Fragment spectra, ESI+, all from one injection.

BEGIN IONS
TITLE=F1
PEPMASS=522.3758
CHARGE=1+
189.1629 22
207.1738 55 C14H23O+
453.3345 63
464.3860 100
469.3301 17 C30H45O4+
471.3445 56
472.3461 13
487.3381 27 C30H47O5+
505.3507 15 C30H49O6+
522.3776 27 C30H52NO6+ (precursor)
END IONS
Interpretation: Ion C30H52NO6+, likely [M+NH4]+ of C30H48O6; structure open. It comes off at 2.9 min.

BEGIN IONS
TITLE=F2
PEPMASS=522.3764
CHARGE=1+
135.1162 23
207.1738 55 C14H23O+
453.3357 62
464.3909 99
469.3293 63 C30H45O4+
471.3450 93
487.3402 100 C30H47O5+
488.3498 25
505.3537 96 C30H49O6+
522.3717 71 C30H52NO6+ (precursor)
END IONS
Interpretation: Ion C30H52NO6+, likely [M+NH4]+ of C30H48O6; structure open. It comes off at 3.3 min.

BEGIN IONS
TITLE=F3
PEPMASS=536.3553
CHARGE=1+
121.1022 27
151.1116 29 C10H15O+
175.1153 21
183.1384 40 C11H19O2+
193.1240 33 C12H17O2+
215.1452 28
467.3124 37
485.3190 38
501.3141 86 C30H45O6+
519.3297 100 C30H47O7+
END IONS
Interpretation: Ion C30H50NO7+, likely [M+NH4]+ of C30H46O7; structure open. It comes off at 3.3 min.

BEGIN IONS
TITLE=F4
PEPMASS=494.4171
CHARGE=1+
149.1359 5
165.1261 5 C11H17O+
233.1875 4 C16H25O+
423.3559 16
441.3730 34 C30H49O2+
442.3788 6
458.3686 22
459.3798 100 C30H51O3+
460.3846 19
477.3955 11 C30H53O4+
END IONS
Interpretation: Ion C30H56NO4+, likely [M+NH4]+ of C30H52O4; structure open. It comes off at 3.9 min.

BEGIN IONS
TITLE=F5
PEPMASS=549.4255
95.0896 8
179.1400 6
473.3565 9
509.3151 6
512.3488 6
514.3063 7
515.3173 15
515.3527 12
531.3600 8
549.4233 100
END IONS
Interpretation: Not annotated. It comes off at 4.1 min.

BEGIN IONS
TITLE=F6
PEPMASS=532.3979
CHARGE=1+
109.1011 23 C8H13+
163.1493 18
173.1299 17
243.2078 29 C18H27+
261.2194 76 C18H29O+
353.2643 100 C21H37O4+
480.3813 25
514.3889 27 C32H52NO4+
515.3241 19
532.3934 77 C32H54NO5+ (precursor)
END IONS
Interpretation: The ion is C32H54NO5+. Another ion of the same compound would help confirm this. It comes off at 4.3 min.

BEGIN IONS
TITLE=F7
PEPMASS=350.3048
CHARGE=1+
121.1045 7
149.1327 5
173.1331 8 C13H17+
175.1484 12 C13H19+
193.1592 6 C13H21O+
297.2568 33 C22H33+
315.2677 100 C22H35O+
316.2711 26
333.2784 18 C22H37O2+
350.3091 5
END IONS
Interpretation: Ion C22H40NO2+, likely [M+NH4]+ of C22H36O2; structure open. Likely class: Steroids and steroid derivatives. It comes off at 4.6 min.
Ranked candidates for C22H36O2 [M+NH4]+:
  Ganaxolone, CC(=O)C1CCC2C3CCC4CC(C)(O)CCC4(C)C3CCC12C (12%)
  CC(=O)C1(C)CCC2C3CCC4CC(O)CCC4(C)C3CCC21C (4%)
  CC(=O)C1CCC2C1(C)CCC1C3(C)CCC(O)CC3CCC12C (4%)
  CC(=O)C1C(C)CC2C3CCC4CC(O)CCC4(C)C3CCC21C (4%)
  none of these (76%)

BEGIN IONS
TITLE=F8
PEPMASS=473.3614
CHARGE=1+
161.1322 16
221.1509 11 C14H21O2+
397.3103 14 C27H41O2+
421.3439 13
437.3404 32 C30H45O2+
439.3557 30
455.3498 78 C30H47O3+
456.3493 15
457.3291 16 C29H45O4+
473.3591 100 C30H49O4+ (precursor)
END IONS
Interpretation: The ion is C30H49O4+. Likely class: Prenol lipids. It comes off at 4.8 min.

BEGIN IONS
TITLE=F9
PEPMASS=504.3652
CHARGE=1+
163.1130 9 C11H15O+
189.1627 9
207.1740 11 C14H23O+
451.3215 25 C30H43O3+
453.3360 32
469.3273 100 C30H45O4+
470.3355 20
486.3211 12
487.3394 62 C30H47O5+
488.3514 13
END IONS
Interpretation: Ion C30H50NO5+, likely [M+NH4]+ of C30H46O5; structure open. It comes off at 4.9 min.

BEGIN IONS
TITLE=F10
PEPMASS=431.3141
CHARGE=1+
195.1384 31 C12H19O2+
205.1583 21 C14H21O+
231.1740 15 C16H23O+
377.2865 14 C27H37O+
395.2945 56 C27H39O2+
397.3060 15
413.3053 100 C27H41O3+
414.3064 27
415.2845 16 C26H39O4+
431.3144 64 C27H43O4+ (precursor)
END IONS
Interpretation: The ion is C27H43O4+. It comes off at 5.1 min.

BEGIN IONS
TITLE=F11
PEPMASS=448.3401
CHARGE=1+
184.0713 29
205.1570 11 C14H21O+
231.1749 10 C16H23O+
395.2946 24 C27H39O2+
413.2638 10
413.3031 82 C27H41O3+
413.3514 11
414.3090 15
431.3134 100 C27H43O4+
432.3163 18
END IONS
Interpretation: Ion C27H46NO4+, likely [M+NH4]+ of C27H42O4; structure open. It comes off at 5.2 min.

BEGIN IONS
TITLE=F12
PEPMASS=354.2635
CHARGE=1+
182.1167 30 C10H16NO2+
183.1001 17 C10H15O3+
196.1295 7
200.1285 58 C10H18NO3+
224.1277 25 C12H18NO3+
242.1372 55 C12H20NO4+
294.2372 11
312.2520 73 C18H34NO3+
313.2553 11
354.2610 100 C20H36NO4+ (precursor)
END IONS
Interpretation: The ion is C20H36NO4+. It comes off at 5.2 min.

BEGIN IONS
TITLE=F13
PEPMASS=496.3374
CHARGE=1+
104.1072 22 C5H14NO+
184.0732 26
221.1467 2
437.3361 3 C23H50O5P+
455.3545 2
461.3173 2
461.3655 3
478.3452 6
479.3313 1
496.3383 100 C24H51NO7P+ (precursor)
END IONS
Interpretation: lysophosphatidylcholine; LPC 16:0; C24H50NO7P; [M+H]+. It comes off at 5.8 min.

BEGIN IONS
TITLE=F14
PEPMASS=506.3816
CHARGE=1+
437.3445 7
453.3368 16 C30H45O3+
455.3529 12
457.3676 34
471.3443 58 C30H47O4+
472.3492 11
488.3472 11
489.3546 100 C30H49O5+
490.3606 21
506.3784 31 C30H52NO5+ (precursor)
END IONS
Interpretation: Ion C30H52NO5+, likely [M+NH4]+ of C30H48O5; structure open. It comes off at 6.8 min.

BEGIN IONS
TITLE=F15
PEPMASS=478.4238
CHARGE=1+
83.0855 31 C6H11+
207.1726 27 C14H23O+
299.2711 34
343.2985 33
361.3091 100 C24H41O2+
425.3741 60 C30H49O+
442.3331 21
443.3148 33
443.3505 37
461.3566 36
END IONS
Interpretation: Ion C30H56NO3+, likely [M+NH4]+ of C30H52O3; structure open. It comes off at 6.9 min.

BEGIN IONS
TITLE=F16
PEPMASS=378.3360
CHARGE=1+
123.1191 9
135.1178 12
163.1475 12
191.1781 16
207.1759 25 C14H23O+
325.2885 42 C24H37+
343.2982 100 C24H39O+
344.3045 19
361.3065 95 C24H41O2+
362.3094 21
END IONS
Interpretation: Ion C24H44NO2+, likely [M+NH4]+ of C24H40O2; structure open. Likely class: Steroids and steroid derivatives. It comes off at 7.2 min.
Ranked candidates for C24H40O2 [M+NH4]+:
  Aglaiabbreviatin C, CC(=O)C1CCC2(C)C1CCC1C3(C)CCC(O)C(C)(C)C3CCC12C (14%)
  none of these (86%)

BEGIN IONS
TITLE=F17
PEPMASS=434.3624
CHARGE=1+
191.1784 45
195.1372 11 C12H19O2+
209.1527 21 C13H21O2+
217.1960 9 C16H25+
381.3177 10 C27H41O+
399.3243 100 C27H43O2+
400.3268 21
416.3256 9
417.3313 56 C27H45O3+
418.3340 11
END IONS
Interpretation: Ion C27H48NO3+, likely [M+NH4]+ of C27H44O3; structure open. It comes off at 7.8 min.

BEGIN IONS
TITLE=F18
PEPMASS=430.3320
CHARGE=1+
159.1183 5 C12H15+
189.1291 5 C13H17O+
377.2859 6 C27H37O+
395.2916 76 C27H39O2+
396.2917 20 C26H38NO2+
397.3060 9
411.2972 7
412.2953 10
413.3044 100 C27H41O3+
414.3065 22
END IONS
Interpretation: The ion is C27H44NO3+. It comes off at 7.8 min.

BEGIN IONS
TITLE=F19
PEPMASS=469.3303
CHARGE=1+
203.1415 6 C14H19O+
283.1727 8
423.3239 41 C29H43O2+
424.3323 13
433.3076 9 C30H41O2+
435.3248 6
451.3186 71 C30H43O3+
452.3237 20
453.3333 11
469.3290 100 C30H45O4+ (precursor)
END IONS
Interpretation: The ion is C30H45O4+. It comes off at 7.9 min.
Ranked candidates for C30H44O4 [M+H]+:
  Ganoderic acid dm, CC(=CCCC(C)C1CCC2(C)C3=C(CCC12C)C1(C)CCC(=O)C(C)(C)C1CC3=O)C(=O)O (10%)
  none of these (90%)

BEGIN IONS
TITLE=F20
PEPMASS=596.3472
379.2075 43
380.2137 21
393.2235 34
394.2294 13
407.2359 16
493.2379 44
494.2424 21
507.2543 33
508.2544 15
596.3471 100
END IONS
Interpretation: Not annotated. It comes off at 8.0 min.

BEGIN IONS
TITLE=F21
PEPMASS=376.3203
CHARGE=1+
109.1011 18 C8H13+
127.1131 10 C8H15O+
189.1635 24
229.1927 8 C17H25+
231.1728 10 C16H23O+
323.2695 15 C24H35+
341.2823 100 C24H37O+
342.2867 15
359.2939 99 C24H39O2+
360.2933 15
END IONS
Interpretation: Ion C24H42NO2+, likely [M+NH4]+ of C24H38O2; structure open. It comes off at 8.0 min.

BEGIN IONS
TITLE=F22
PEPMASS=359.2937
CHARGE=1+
95.0854 14 C7H11+
109.1015 34 C8H13+
149.1327 15
161.1314 14
189.1633 30
203.1788 18
229.1937 22 C17H25+
231.1755 22 C16H23O+
341.2824 100 C24H37O+
359.2922 63 C24H39O2+ (precursor)
END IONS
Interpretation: The ion is C24H39O2+. Possibly an in-source product of F21. It comes off at 8.0 min.

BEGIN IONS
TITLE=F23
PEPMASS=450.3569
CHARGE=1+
181.1229 9 C11H17O2+
184.0700 11
195.1382 18 C12H19O2+
397.3079 37 C27H41O2+
398.3107 8
415.3189 57 C27H43O3+
416.3201 11
433.3285 100 C27H45O4+
434.3336 11
450.3580 39 C27H48NO4+ (precursor)
END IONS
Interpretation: Ion C27H48NO4+, likely [M+NH4]+ of C27H44O4; structure open. It comes off at 8.2 min.

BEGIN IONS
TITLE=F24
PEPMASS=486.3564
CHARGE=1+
249.1818 6 C16H25O2+
423.3238 34 C29H43O2+
433.3090 10 C30H41O2+
435.3250 5
451.3189 90 C30H43O3+
452.3279 15
455.3447 13
468.3153 8
469.3282 100 C30H45O4+
470.3341 18
END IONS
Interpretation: Ion C30H48NO4+, likely [M+NH4]+ of C30H44O4; structure open. Likely class: Prenol lipids. It comes off at 8.3 min.

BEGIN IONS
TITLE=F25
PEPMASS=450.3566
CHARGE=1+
191.1815 9
195.1372 12 C12H19O2+
209.1561 10
397.3086 20 C27H41O2+
398.3123 10
415.3189 73 C27H43O3+
416.3271 18
433.3296 100 C27H45O4+
434.3315 11
450.3544 52 C27H48NO4+ (precursor)
END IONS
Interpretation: Ion C27H48NO4+, likely [M+NH4]+ of C27H44O4; structure open. It comes off at 8.6 min.

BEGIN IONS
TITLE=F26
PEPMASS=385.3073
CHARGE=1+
119.0868 28 C9H11+
135.1220 38
159.1173 39 C12H15+
163.1537 26
177.1295 40
189.1622 29
207.1743 35 C14H23O+
341.2845 24 C24H37O+
367.3021 100 C26H39O+
385.3123 77 C26H41O2+ (precursor)
END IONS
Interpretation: The ion is C26H41O2+. It comes off at 8.7 min.

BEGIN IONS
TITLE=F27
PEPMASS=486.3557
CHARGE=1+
163.1132 4 C11H15O+
203.1438 4
433.3080 5 C30H41O2+
433.3400 5
451.3208 40 C30H43O3+
452.3229 8
453.3372 4
468.3125 7
469.3279 100 C30H45O4+
470.3337 13
END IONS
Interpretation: Ion C30H48NO4+, likely [M+NH4]+ of C30H44O4; structure open. Likely class: Prenol lipids. It comes off at 8.9 min.

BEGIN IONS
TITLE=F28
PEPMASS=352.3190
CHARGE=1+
95.0852 25 C7H11+
109.0999 24 C8H13+
128.1421 24 C8H18N+
142.1581 51 C9H20N+
210.1832 45 C13H24NO+
224.1999 27 C14H26NO+
317.2821 27 C22H37O+
335.2927 100 C22H39O2+
336.2965 21
352.3182 47 C22H42NO2+ (precursor)
END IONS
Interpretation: The ion is C22H42NO2+. It comes off at 9.0 min.

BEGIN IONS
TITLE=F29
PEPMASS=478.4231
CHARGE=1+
191.1803 20
247.2041 33 C17H27O+
259.2033 13 C18H27O+
425.3773 97 C30H49O+
426.3800 13
429.3366 26
443.3848 100 C30H51O2+
444.3894 16
461.3604 19
478.4229 44 C30H56NO3+ (precursor)
END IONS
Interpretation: Ion C30H56NO3+, likely [M+NH4]+ of C30H52O3; structure open. It comes off at 9.1 min.

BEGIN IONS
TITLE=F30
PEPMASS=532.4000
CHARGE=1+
165.1265 25 C11H17O+
319.2260 93 C20H31O3+
419.3300 15 C30H43O+
437.3389 100 C30H45O2+
438.3452 17
455.3465 34 C30H47O3+
497.3633 67 C32H49O4+
498.3640 21
515.3752 47 C32H51O5+
532.3986 34 C32H54NO5+ (precursor)
END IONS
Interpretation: Best ion formula, uncertain: C32H54NO5+. It comes off at 9.2 min.

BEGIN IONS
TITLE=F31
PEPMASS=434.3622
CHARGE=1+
184.0746 8
191.1781 17
195.1352 10
203.1802 10
205.1924 9 C15H25+
311.2694 17
381.3165 21 C27H41O+
399.3225 100 C27H43O2+
400.3262 14
417.3079 9
END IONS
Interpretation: Ion C27H48NO3+, likely [M+NH4]+ of C27H44O3; structure open. It comes off at 9.2 min.

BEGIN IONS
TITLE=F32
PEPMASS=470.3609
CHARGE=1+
161.1320 6
233.1553 7 C15H21O2+
435.3248 38 C30H43O2+
436.3292 7
437.3368 8
451.3174 9
452.3265 10
453.3352 100 C30H45O3+
454.3395 16
455.3495 8
END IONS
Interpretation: Ion C30H48NO3+, likely [M+NH4]+ of C30H44O3; structure open. It comes off at 9.7 min.

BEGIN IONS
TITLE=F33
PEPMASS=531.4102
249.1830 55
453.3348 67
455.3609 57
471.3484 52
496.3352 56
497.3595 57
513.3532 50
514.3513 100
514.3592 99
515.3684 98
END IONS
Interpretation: Unknown. It comes off at 9.8 min.

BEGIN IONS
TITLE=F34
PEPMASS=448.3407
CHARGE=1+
137.1335 2
303.1964 4
412.3284 3
413.3044 100 C27H41O3+
414.3073 25
430.3376 3
431.3143 17 C27H43O4+
432.3132 2
448.3429 6 C27H46NO4+ (precursor)
END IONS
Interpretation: Ion C27H46NO4+, likely [M+NH4]+ of C27H42O4; structure open. It comes off at 9.8 min.

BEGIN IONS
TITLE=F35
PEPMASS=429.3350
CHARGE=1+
137.1375 18
177.1632 49
189.1667 20
207.1358 16 C13H19O2+
393.3115 14 C28H41O+
395.2932 19 C27H39O2+
411.3216 97 C28H43O2+
412.3292 31
413.3067 53 C27H41O3+
429.3360 100 C28H45O3+ (precursor)
END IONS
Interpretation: The ion is C28H45O3+. It comes off at 9.8 min.

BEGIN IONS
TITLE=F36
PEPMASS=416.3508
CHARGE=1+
95.0854 5 C7H11+
109.1006 6 C8H13+
135.1178 8
177.1633 35
189.1629 9
203.1781 7
381.3141 77 C27H41O+
382.3156 14
399.3239 100 C27H43O2+
400.3271 25
END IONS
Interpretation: Ion C27H46NO2+, likely [M+NH4]+ of C27H42O2; structure open. It comes off at 10.0 min.

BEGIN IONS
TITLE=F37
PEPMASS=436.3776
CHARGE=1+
185.1187 22 C10H17O3+
205.1945 38 C15H25+
213.1473 30 C12H21O3+
219.1754 18 C15H23O+
219.2098 25 C16H27+
237.1816 17
255.1969 18 C15H27O3+
401.3406 17 C27H45O2+
419.3530 100 C27H47O3+
420.3549 18
END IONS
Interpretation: Best ion formula, uncertain: C27H50NO3+. It comes off at 10.2 min.

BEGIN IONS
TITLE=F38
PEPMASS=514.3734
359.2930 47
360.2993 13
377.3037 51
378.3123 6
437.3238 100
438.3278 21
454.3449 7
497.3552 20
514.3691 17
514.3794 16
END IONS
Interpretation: Unknown. It comes off at 10.3 min.

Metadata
Species: Euphorbia fiherenensis
MS platform: Maxis II q-TOF
Preparation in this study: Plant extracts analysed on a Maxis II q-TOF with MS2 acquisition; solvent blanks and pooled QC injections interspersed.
Data set: Various plant parts
